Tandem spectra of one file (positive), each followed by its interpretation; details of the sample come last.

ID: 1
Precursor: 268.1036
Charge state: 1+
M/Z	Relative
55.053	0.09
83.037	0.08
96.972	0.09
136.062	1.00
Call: Composition C10H14N5O4+; not identified further. (p = 0.91). RT 660 s. Collision energy 50.
Chance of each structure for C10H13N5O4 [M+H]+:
16% 2-(hydroxymethyl)-5-(2-imino-1H-purin-9-yl)oxolane-3,4-diol, N=c1nc2c(c[nH]1)ncn2C1OC(CO)C(O)C1O
5% Adenosine, Nc1ncnc2c1ncn2C1OC(CO)C(O)C1O
5% 2-(6-aminopurin-9-yl)oxane-3,4,5-triol, Nc1ncnc2c1ncn2C1OCC(O)C(O)C1O
74% none of these
Annotated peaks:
136.062 = C5H6N5+

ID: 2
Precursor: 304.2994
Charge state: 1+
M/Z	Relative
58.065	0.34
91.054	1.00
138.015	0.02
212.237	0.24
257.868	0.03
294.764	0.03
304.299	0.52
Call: Composition C21H38N+; not identified further. (p = 1.00). RT 661 s. Collision energy 50.
Annotated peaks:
304.299 = C21H38N+ precursor
212.237 = C14H30N+ loss of C7H8
91.054 = C7H7+
58.065 = C3H8N+

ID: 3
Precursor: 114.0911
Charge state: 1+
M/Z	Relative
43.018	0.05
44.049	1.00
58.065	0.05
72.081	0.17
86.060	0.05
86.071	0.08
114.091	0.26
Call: Composition C6H12NO+; not identified further. (p = 0.97). RT 661 s. Collision energy 50.
Annotated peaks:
114.091 = C6H12NO+ precursor
86.060 = C4H8NO+ loss of C2H4
72.081 = C4H10N+ loss of C2H2O
58.065 = C3H8N+ loss of C3H4O
44.049 = C2H6N+ loss of C4H6O
43.018 = C2H3O+ loss of C4H9N

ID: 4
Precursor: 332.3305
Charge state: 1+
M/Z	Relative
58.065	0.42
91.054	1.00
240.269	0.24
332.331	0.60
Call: Benzyl-dimethyl-tetradecylammonium, CCCCCCCCCCCCCC[N+](C)(C)Cc1ccccc1 or a close isomer (C23H42N, [M]+). Class: Benzene and substituted derivatives. (p = 0.97). RT 662 s. Collision energy 50.
Chance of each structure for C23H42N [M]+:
97% Benzyl-dimethyl-tetradecylammonium, CCCCCCCCCCCCCC[N+](C)(C)Cc1ccccc1
3% none of these
Annotated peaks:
332.331 = C23H42N+ precursor
240.269 = C16H34N+ loss of C7H8
91.054 = C7H7+
58.065 = C3H8N+

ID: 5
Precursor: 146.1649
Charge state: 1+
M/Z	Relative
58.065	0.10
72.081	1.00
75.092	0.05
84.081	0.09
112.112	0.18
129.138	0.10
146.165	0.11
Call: [M+H]+, C7H19N3, NCCCCNCCCN, spermidine [level 2]. RT 662 s. Collision energy 50.
Annotated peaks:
146.165 = C7H20N3+ precursor
129.138 = C7H17N2+ loss of NH3
75.092 = C3H11N2+ loss of C4H9N
72.081 = C4H10N+ loss of C3H10N2
58.065 = C3H8N+ loss of C4H12N2

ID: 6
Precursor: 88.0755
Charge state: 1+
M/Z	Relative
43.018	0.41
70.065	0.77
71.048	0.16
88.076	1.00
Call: C4H10NO+; most likely C4H9NO as [M+H]+. No structure assigned. (p = 0.95). RT 662 s. Collision energy 50.
Chance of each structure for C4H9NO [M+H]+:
12% 3-aminobutan-2-one, CC(=O)C(C)N
3% 4-iminobutan-2-ol, CC(O)CC=N
85% none of these
Annotated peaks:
88.076 = C4H10NO+ precursor
71.048 = C4H7O+ loss of NH3
70.065 = C4H8N+ loss of H2O
43.018 = C2H3O+ loss of C2H7N

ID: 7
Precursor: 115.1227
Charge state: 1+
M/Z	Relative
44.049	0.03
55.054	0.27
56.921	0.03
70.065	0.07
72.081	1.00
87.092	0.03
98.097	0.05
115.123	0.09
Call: C6H15N2+; most likely C6H14N2 as [M+H]+. No structure assigned. (p = 0.74). RT 663 s. Collision energy 50.
Chance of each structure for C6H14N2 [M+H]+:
5% 2,4,5-trimethylimidazolidine, CC1NC(C)C(C)N1
4% 2-methyl-1,3-diazepane, CC1NCCCCN1
4% N'-ethenylbutane-1,4-diamine, C=CNCCCCN
3% 2-(aziridin-1-yl)-2-methylpropan-1-amine, CC(C)(CN)N1CC1
84% none of these
Annotated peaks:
115.123 = C6H15N2+ precursor
98.097 = C6H12N+ loss of NH3
72.081 = C4H10N+ loss of C2H5N
70.065 = C4H8N+ loss of C2H7N
55.054 = C4H7+ loss of C2H8N2

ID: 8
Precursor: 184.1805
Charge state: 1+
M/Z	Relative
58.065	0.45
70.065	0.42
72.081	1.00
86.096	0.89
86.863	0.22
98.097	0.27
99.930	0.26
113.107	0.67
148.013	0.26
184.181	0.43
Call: Composition C10H22N3+; not identified further. (p = 1.00). RT 663 s. Collision energy 50.
Annotated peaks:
184.181 = C10H22N3+ precursor
113.107 = C6H13N2+ loss of C4H9N
98.097 = C6H12N+ loss of C4H10N2
86.096 = C5H12N+ loss of C5H10N2
72.081 = C4H10N+
70.065 = C4H8N+
58.065 = C3H8N+

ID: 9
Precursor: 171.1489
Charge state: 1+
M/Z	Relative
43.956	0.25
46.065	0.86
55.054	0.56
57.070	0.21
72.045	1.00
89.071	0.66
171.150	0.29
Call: 3-Cyclohexyl-1,1-dimethylurea, CN(C)C(=O)NC1CCCCC1; C9H18N2O, [M+H]+. No standard was run. (p = 0.90). RT 663 s. Collision energy 50.
Chance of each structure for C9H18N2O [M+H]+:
90% 3-Cyclohexyl-1,1-dimethylurea, CN(C)C(=O)NC1CCCCC1
10% none of these
Annotated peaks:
171.150 = C9H19N2O+ precursor
89.071 = C3H9N2O+ loss of C6H10
72.045 = C3H6NO+ loss of C6H13N
57.070 = C4H9+
55.054 = C4H7+
46.065 = C2H8N+

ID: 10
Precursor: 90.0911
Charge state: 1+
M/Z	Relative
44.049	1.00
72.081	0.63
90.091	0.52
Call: C4H12NO+; most likely C4H11NO as [M+H]+. No structure assigned. Class: Organonitrogen compounds. (p = 0.99). RT 663 s. Collision energy 50.
Chance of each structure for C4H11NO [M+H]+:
27% 2-(ethylamino)ethanol, CCNCCO
25% Dimethylethanolamine, CN(C)CCO
5% 3-(methylamino)propan-1-ol, CNCCCO
43% none of these
Annotated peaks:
90.091 = C4H12NO+ precursor
72.081 = C4H10N+ loss of H2O
44.049 = C2H6N+ loss of C2H6O

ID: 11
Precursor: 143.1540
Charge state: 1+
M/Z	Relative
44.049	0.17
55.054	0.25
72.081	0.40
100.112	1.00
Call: Composition C8H19N2+; not identified further. (p = 1.00). RT 663 s. Collision energy 50.
Annotated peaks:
100.112 = C6H14N+ loss of C2H5N
72.081 = C4H10N+ loss of C4H9N
55.054 = C4H7+ loss of C4H12N2
44.049 = C2H6N+ loss of C6H13N

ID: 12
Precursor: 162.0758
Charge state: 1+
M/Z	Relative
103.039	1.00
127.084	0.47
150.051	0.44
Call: Composition C6H12NO4+; not identified further. (p = 0.99). RT 663 s. Collision energy 50.
Annotated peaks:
103.039 = C4H7O3+ loss of C2H5NO

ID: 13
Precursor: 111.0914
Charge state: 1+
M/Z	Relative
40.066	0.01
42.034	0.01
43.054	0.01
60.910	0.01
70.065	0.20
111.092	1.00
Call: Composition C6H11N2+; not identified further. (p = 0.99). RT 664 s. Collision energy 50.
Annotated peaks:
111.092 = C6H11N2+ precursor
70.065 = C4H8N+ loss of C2H3N
43.054 = C3H7+ loss of C3H4N2
42.034 = C2H4N+ loss of C4H7N

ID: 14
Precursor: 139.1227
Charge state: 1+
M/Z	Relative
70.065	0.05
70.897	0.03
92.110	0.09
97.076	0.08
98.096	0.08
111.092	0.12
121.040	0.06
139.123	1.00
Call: Composition C8H15N2+; not identified further. (p = 0.99). RT 664 s. Collision energy 50.
Annotated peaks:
139.123 = C8H15N2+ precursor
111.092 = C6H11N2+ loss of C2H4
98.096 = C6H12N+ loss of C2H3N
97.076 = C5H9N2+ loss of C3H6
70.065 = C4H8N+ loss of C4H7N

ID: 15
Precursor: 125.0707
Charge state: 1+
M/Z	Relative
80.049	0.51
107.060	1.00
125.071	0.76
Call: C6H9N2O+; most likely C6H8N2O as [M+H]+. No structure assigned. (p = 0.97). RT 664 s. Collision energy 50.
Chance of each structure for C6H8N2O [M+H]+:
23% 2,4-diaminophenol, Nc1ccc(O)c(N)c1
11% 4-aminopyridine-3-methanol, Nc1ccncc1CO
7% 1H-1,4-diazepin-2-ylmethanol, OCC1=CN=CC=CN1
4% 5-Methyl-2-pyrazinemethanol, Cc1cnc(CO)cn1
55% none of these
Annotated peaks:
125.071 = C6H9N2O+ precursor
107.060 = C6H7N2+ loss of H2O
80.049 = C5H6N+ loss of CH3NO

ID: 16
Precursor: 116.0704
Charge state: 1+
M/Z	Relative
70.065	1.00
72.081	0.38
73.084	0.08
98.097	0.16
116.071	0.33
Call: Proline, O=C(O)C1CCCN1; C5H9NO2, [M+H]+. No standard was run. (p = 0.94). RT 665 s. Collision energy 50.
Chance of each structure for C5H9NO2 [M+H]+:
94% Proline, O=C(O)C1CCCN1
6% none of these
Annotated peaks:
116.071 = C5H10NO2+ precursor
72.081 = C4H10N+ loss of CO2
70.065 = C4H8N+ pyrrolinium (proline/pyrrolidine immonium)

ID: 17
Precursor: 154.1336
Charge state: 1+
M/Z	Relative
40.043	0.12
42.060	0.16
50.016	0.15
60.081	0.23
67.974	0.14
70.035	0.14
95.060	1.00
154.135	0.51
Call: Composition C8H16N3+; not identified further. May be an in-source fragment. (p = 0.96). RT 665 s. Collision energy 50.
Annotated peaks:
154.135 = C8H16N3+ precursor
95.060 = C5H7N2+ loss of C3H9N
60.081 = C3H10N+ loss of C5H6N2
50.016 = C4H2+•

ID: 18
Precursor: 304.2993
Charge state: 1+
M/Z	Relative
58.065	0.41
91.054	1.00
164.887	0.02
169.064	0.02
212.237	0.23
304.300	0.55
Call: Composition C21H38N+; not identified further. (p = 1.00). RT 666 s. Collision energy 50.
Annotated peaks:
304.300 = C21H38N+ precursor
212.237 = C14H30N+ loss of C7H8
91.054 = C7H7+
58.065 = C3H8N+

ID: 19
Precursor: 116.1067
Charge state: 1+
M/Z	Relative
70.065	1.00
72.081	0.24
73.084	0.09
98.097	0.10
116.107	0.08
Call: Composition C6H14NO+; not identified further. (p = 1.00). RT 666 s. Collision energy 50.
Annotated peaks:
116.107 = C6H14NO+ precursor
98.097 = C6H12N+ loss of H2O
72.081 = C4H10N+ loss of C2H4O
70.065 = C4H8N+ loss of C2H6O

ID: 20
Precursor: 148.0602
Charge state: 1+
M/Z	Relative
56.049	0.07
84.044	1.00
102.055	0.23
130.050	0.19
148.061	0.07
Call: glutamic acid, C5H9NO4, [M+H]+, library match (level 2). SMILES NC(CCC(=O)O)C(=O)O. RT 667 s. Collision energy 50.
Annotated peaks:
148.061 = C5H10NO4+ precursor
130.050 = C5H8NO3+ loss of H2O
102.055 = C4H8NO2+ loss of CH2O2
84.044 = C4H6NO+ loss of CH2O2 + H2O
56.049 = C3H6N+ loss of C2H4O4

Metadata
Organism: Homo sapiens (uninfected)
MS platform: Thermo Orbitrap Exploris 240
Treatment: vehicle (DMSO)
Health: uninfected
Material: red blood cells
Time: 12 h
Sample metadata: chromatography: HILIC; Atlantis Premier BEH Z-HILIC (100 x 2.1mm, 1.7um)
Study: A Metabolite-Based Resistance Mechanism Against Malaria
